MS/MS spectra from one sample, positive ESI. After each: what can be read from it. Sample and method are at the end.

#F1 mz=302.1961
267.159,913 C15H23O4+ (loss of H2O + NH3)
249.148,533 C15H21O3+ (loss of 2 H2O + NH3)
231.137,180 C15H19O2+ (loss of H9NO3)
209.117,999 C12H17O3+ (loss of C3H11NO2)
181.122,188 C11H17O2+
167.107,291 C10H15O2+
163.112,225 C11H15O+
137.060,233 C8H9O2+
127.075,201 C7H11O2+
99.045,169 C5H7O2+
C15H28NO5+; most likely C15H24O5 as [M+NH4]+. No structure assigned. Estimated probability 0.97. tR 182 s.

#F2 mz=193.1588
175.112,233
147.117,338 C11H15+ (loss of C2H6O)
135.117,531 C10H15+ (loss of C3H6O)
135.044,490
133.101,999 C10H13+ (loss of C3H8O)
119.086,431 C9H11+ (loss of C4H10O)
107.086,649 C8H11+ (loss of C5H10O)
105.070,607 C8H9+ (loss of C5H12O)
99.044,510
93.070,364 C7H9+
Ion formula C13H21O+; adduct and structure open. Estimated probability 1.00. tR 193 s.

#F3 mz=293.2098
275.201,202 C18H27O2+ (loss of H2O)
151.112,306 C10H15O+
149.060,212 C9H9O2+
125.096,220 C8H13O+
123.081,200 C8H11O+
109.101,244 C8H13+
101.060,999 C5H9O2+
95.086,257 C7H11+
93.070,208 C7H9+
90.977,300
Ion formula C18H29O3+; adduct and structure open. Estimated probability 1.00. tR 203 s.

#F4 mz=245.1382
245.138,999 C12H21O5+ (precursor)
227.128,395 C12H19O4+ (loss of H2O)
163.112,443 C11H15O+ (loss of CH6O4)
145.101,161 C11H13+
139.112,500 C9H15O+
135.117,248 C10H15+
124.087,319
121.101,919 C9H13+
93.070,226 C7H9+
79.055,187 C6H7+
Ion formula C12H21O5+; adduct and structure open. Estimated probability 1.00. tR 188 s.

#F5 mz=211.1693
197.014,932
194.115,494
179.003,438
175.148,349 C13H19+ (loss of 2 H2O)
149.060,659
135.117,999 C10H15+ (loss of C3H8O2)
109.101,750 C8H13+
107.086,452 C8H11+
105.034,375
95.086,348 C7H11+
C13H23O2+; most likely C13H22O2 as [M+H]+. No structure assigned. Estimated probability 0.97. tR 180 s.

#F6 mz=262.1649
246.141,162
245.138,999 C12H21O5+ (loss of NH3)
229.143,119
227.127,309 C12H19O4+ (loss of H2O + NH3)
185.117,96 C10H17O3+ (loss of C2H7NO2)
163.112,174 C11H15O+ (loss of CH9NO4)
139.112,127 C9H15O+
121.101,185 C9H13+
109.101,95 C8H13+
67.055,86 C5H7+
Ion formula C12H24NO5+; adduct and structure open. Estimated probability 1.00. tR 186 s.

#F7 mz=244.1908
244.191,135 C13H26NO3+ (precursor)
209.153,75 C13H21O2+ (loss of H2O + NH3)
199.189,162
198.185,999 C12H24NO+ (loss of CH2O2)
183.102,90
142.123,84 C8H16NO+
133.101,53 C10H13+
86.097,60 C5H12N+
81.070,64 C6H9+
74.097,56 C4H12N+
C13H26NO3+; most likely C13H25NO3 as [M+H]+. No structure assigned. Likely class: Carboxylic acids and derivatives. Estimated probability 0.93. tR 181 s.

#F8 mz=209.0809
209.081,716 C11H13O4+ (precursor)
191.070,579 C11H11O3+ (loss of H2O)
177.055,999 C10H9O3+ (loss of CH4O)
149.060,933 C9H9O2+ (loss of C2H4O2)
145.028,497 C9H5O2+ (loss of C2H8O2)
133.101,368
121.065,568 C8H9O+ (loss of C3H4O3)
119.086,450 C9H11+ (loss of C2H2O4)
71.050,268 C4H7O+
55.019,952 C3H3O+
Sinapaldehyde, COc1cc(C=CC=O)cc(OC)c1O or a close isomer (C11H12O4, [M+H]+). Estimated probability 0.96. tR 181 s.
Structure candidates for C11H12O4 [M+H]+, most likely first: Sinapaldehyde, COc1cc(C=CC=O)cc(OC)c1O, p=38%; none of these, p=62%

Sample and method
Organism: Homo sapiens
Instrument: Q Exactive
Study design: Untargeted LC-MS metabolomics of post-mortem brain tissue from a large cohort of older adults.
Run details: material: brain tissue
Dataset: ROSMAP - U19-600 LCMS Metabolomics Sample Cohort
Tags: brain
